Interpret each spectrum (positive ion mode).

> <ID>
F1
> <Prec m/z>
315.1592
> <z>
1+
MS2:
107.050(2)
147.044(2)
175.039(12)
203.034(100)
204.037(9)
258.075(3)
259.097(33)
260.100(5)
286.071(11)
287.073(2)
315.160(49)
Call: Likely formula C19H22O4 ([M+H]+, ion C19H23O4+). Observed at 6.3 min.
Ranked candidates for C19H22O4 [M+H]+: Eriosemation, CC(C)=CCc1c(O)c(CC=C(C)C)c2occc(=O)c2c1O 0.23; other 0.77

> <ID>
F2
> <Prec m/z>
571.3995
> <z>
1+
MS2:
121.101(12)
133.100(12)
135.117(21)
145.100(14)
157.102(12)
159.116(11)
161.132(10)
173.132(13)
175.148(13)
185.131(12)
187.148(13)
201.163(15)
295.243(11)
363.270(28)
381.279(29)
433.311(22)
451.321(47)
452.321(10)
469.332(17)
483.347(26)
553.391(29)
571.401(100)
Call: Composition C35H55O6+; not identified further. Observed at 7.2 min.

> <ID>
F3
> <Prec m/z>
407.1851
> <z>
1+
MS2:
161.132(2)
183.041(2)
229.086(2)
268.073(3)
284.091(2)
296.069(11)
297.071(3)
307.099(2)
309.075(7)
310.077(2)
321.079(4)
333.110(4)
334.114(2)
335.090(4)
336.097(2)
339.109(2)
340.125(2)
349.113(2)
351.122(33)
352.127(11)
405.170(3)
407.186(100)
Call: Fragments: 351.122 C21H19O5+, 333.110 C21H17O4+, 309.075 C18H13O5+. Likely formula C25H26O5 ([M+H]+, ion C25H27O5+). Class: Flavonoids. Observed at 7.9 min.

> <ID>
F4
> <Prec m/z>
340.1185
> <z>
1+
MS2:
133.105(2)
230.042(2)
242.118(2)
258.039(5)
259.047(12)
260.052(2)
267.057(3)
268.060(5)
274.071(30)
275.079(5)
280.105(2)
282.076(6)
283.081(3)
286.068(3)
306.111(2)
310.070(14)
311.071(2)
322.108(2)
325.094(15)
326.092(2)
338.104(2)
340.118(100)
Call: Fragment formulas: 310.070 C17H12NO5+, 282.076 C16H12NO4+, 274.071 C14H12NO5+, 268.060 C15H10NO4+, 258.039 C13H8NO5+, 242.118 C15H16NO2+. Likely formula C19H17NO5 ([M+H]+, ion C19H18NO5+). Observed at 5.1 min.

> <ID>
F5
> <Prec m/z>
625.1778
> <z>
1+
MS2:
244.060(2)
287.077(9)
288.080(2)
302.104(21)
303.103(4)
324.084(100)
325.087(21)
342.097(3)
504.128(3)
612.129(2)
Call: Peaks explained: 324.084 C16H15NNaO5+, 302.104 C16H16NO5+. Composition C32H30N2NaO10+; not identified further. Class: Quinolines and derivatives. Observed at 4.9 min.

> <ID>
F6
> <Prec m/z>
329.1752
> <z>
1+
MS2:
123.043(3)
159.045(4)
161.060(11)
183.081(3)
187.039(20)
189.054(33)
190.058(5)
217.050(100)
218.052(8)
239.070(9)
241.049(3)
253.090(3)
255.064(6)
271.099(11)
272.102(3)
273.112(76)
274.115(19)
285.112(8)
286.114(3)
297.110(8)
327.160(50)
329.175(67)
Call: Fragment formulas: 273.112 C16H17O4+, 217.050 C12H9O4+, 189.054 C11H9O3+, 187.039 C11H7O3+. Likely formula C20H24O4 ([M+H]+, ion C20H25O4+). Observed at 7.5 min.

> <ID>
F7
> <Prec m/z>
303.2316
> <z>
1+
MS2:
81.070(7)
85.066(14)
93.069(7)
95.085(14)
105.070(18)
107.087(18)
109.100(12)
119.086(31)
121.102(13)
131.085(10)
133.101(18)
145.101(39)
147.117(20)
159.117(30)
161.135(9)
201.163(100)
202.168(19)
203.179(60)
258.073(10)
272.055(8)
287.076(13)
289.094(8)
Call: Fragments: 203.179 C15H23+, 201.163 C15H21+, 145.101 C11H13+. Composition C20H31O2+; not identified further. Class: Prenol lipids. Observed at 7.8 min.

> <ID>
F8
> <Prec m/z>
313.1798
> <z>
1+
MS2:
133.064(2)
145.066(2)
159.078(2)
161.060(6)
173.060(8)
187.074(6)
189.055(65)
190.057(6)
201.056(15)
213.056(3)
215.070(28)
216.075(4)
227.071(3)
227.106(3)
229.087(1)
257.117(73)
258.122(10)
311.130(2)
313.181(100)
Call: Assigned ions: 257.117 C16H17O3+, 215.070 C13H11O3+, 189.055 C11H9O3+. Likely formula C20H24O3 ([M+H]+, ion C20H25O3+). Observed at 8.5 min.

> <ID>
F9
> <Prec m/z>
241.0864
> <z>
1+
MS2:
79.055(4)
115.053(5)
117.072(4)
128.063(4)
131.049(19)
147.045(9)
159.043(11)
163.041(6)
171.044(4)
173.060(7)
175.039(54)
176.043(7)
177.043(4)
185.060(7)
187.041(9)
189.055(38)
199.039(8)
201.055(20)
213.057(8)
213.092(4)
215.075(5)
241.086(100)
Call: Composition C15H13O3+; not identified further. Class: Coumarins and derivatives. Observed at 8.3 min.

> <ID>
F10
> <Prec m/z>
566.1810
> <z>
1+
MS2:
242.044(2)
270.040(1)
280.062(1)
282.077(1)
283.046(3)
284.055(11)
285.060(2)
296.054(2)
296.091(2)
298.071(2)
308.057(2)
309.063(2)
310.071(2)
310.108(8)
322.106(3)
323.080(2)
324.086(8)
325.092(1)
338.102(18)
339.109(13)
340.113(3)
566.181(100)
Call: Likely formula C33H27NO8 ([M+H]+, ion C33H28NO8+). Class: Quinolines and derivatives. Observed at 8.0 min.

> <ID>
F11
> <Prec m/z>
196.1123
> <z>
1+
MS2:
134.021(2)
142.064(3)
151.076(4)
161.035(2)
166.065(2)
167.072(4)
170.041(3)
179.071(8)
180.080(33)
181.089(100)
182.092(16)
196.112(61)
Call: Likely formula C14H13N ([M+H]+, ion C14H14N+). Observed at 5.8 min.

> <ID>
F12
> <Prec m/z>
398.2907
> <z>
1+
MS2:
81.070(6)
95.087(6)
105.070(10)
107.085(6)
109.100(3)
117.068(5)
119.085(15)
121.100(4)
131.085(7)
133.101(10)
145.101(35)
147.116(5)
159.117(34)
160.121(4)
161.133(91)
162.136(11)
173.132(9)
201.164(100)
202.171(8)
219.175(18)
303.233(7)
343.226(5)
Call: Likely formula C22H36O5 ([M+NH4]+, ion C22H40NO5+). Class: Prenol lipids. Observed at 7.6 min.

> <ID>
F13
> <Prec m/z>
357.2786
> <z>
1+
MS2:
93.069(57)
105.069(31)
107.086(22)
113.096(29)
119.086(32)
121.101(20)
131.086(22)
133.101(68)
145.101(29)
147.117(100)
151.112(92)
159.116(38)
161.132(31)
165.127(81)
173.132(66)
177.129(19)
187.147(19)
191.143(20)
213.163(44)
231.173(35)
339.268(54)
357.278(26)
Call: Composition C24H37O2+; not identified further. Observed at 8.6 min.

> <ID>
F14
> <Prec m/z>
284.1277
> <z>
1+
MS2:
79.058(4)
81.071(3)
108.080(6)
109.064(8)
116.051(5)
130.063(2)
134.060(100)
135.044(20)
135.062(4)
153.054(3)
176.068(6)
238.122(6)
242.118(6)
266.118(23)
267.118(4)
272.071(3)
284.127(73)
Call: Peaks explained: 266.118 C17H16NO2+, 242.118 C15H16NO2+, 238.122 C16H16NO+, 135.044 C8H7O2+, 134.060 C8H8NO+, 109.064 C7H9O+. Likely formula C17H17NO3 ([M+H]+, ion C17H18NO3+). Observed at 6.4 min.

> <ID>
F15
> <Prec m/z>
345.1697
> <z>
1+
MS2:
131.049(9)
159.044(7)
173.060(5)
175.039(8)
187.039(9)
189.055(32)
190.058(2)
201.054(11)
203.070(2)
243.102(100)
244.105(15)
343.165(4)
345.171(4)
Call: Likely formula C20H24O5 ([M+H]+, ion C20H25O5+). Observed at 7.2 min.
Ranked candidates for C20H24O5 [M+H]+: C=C(C)C(COC(=O)CC(C)C)c1c(OC)ccc2ccc(=O)oc12 0.07; COc1ccc2ccc(=O)oc2c1CC=C(C)COC(=O)CC(C)C 0.05; other 0.88

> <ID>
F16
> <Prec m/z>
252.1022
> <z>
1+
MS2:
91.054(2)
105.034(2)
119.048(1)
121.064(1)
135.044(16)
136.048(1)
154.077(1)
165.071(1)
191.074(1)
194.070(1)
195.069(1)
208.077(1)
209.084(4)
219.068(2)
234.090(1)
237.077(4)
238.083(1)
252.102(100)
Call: Likely formula C16H13NO2 ([M+H]+, ion C16H14NO2+). Observed at 6.8 min.

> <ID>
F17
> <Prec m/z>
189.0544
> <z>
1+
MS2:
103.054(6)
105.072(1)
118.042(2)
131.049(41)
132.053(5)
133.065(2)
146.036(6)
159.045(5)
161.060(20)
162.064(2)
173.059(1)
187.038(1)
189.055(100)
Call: Composition C11H9O3+; not identified further. Observed at 6.1 min.

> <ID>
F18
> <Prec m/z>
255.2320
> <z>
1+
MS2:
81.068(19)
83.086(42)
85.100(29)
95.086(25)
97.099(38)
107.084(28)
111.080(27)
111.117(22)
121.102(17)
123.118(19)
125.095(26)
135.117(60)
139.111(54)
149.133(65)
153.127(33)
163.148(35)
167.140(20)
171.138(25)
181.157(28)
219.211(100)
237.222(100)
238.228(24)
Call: Composition C16H31O2+; not identified further. Observed at 9.1 min.

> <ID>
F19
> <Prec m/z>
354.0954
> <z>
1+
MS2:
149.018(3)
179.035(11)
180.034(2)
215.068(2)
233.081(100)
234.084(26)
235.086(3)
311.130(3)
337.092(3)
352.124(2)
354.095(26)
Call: Likely formula C17H17NO6 ([M+Na]+, ion C17H17NNaO6+). Class: Quinolines and derivatives. This ion alone may not settle the call. Observed at 5.1 min.

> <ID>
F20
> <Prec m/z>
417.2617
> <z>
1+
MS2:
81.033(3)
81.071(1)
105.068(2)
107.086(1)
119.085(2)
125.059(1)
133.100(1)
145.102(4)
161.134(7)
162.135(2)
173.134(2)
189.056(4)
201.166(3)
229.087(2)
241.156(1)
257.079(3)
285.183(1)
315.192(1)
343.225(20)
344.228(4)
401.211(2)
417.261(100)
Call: Assigned ions: 241.156 C15H22NaO+, 145.102 C11H13+, 119.085 C9H11+, 107.086 C8H11+, 81.071 C6H9+, 81.033 C5H5O+. Likely formula C23H38O5 ([M+Na]+, ion C23H38NaO5+). Class: Prenol lipids. Observed at 8.1 min.

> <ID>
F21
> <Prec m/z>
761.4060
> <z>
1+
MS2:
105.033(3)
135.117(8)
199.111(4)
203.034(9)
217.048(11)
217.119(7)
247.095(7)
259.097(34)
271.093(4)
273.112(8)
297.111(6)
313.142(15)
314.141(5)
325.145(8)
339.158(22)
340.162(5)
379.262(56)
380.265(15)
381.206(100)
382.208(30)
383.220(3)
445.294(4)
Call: Main product ions: 381.206 C24H29O4+, 379.262 C26H35O2+, 339.158 C21H23O4+, 259.097 C15H15O4+. Composition C48H57O8+; not identified further. Observed at 8.6 min.

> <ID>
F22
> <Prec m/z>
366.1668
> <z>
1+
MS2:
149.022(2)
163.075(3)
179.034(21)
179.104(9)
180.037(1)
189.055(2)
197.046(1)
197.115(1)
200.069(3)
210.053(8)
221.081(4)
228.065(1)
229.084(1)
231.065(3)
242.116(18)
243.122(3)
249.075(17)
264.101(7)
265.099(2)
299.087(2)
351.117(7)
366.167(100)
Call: Likely formula C20H25NO4 ([M+Na]+, ion C20H25NNaO4+). Class: Quinolines and derivatives. Observed at 5.5 min.

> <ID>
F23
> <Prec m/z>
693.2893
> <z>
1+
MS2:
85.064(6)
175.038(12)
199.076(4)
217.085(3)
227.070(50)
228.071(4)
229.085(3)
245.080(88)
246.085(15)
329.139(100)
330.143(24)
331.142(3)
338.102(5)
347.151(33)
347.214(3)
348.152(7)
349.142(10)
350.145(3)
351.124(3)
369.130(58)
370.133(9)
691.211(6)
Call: Composition C38H45O12+; not identified further. Class: Coumarins and derivatives. Observed at 5.9 min.

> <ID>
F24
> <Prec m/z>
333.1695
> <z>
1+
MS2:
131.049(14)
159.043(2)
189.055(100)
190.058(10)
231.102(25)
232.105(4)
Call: Fragments: 231.102 C14H15O3+, 189.055 C11H9O3+, 131.049 C9H7O+. Likely formula C19H24O5 ([M+H]+, ion C19H25O5+). Observed at 7.0 min.

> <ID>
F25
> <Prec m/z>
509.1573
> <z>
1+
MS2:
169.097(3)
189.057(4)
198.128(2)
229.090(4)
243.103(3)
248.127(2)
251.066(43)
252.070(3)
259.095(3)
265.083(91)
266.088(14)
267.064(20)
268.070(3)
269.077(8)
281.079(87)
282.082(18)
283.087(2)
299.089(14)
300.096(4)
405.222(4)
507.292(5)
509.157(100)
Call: Main product ions: 265.083 C15H14NaO3+, 251.066 C14H12NaO3+. Likely formula C29H26O7 ([M+Na]+, ion C29H26NaO7+). Class: Coumarins and derivatives. Observed at 6.1 min.

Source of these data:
Sample origin: Citrus sinensis
MS platform: maXis 4G
Preparation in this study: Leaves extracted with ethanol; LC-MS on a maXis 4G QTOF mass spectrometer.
Method: maXis 4G LC-MS
Extract: ethanol
Material: leaf
Data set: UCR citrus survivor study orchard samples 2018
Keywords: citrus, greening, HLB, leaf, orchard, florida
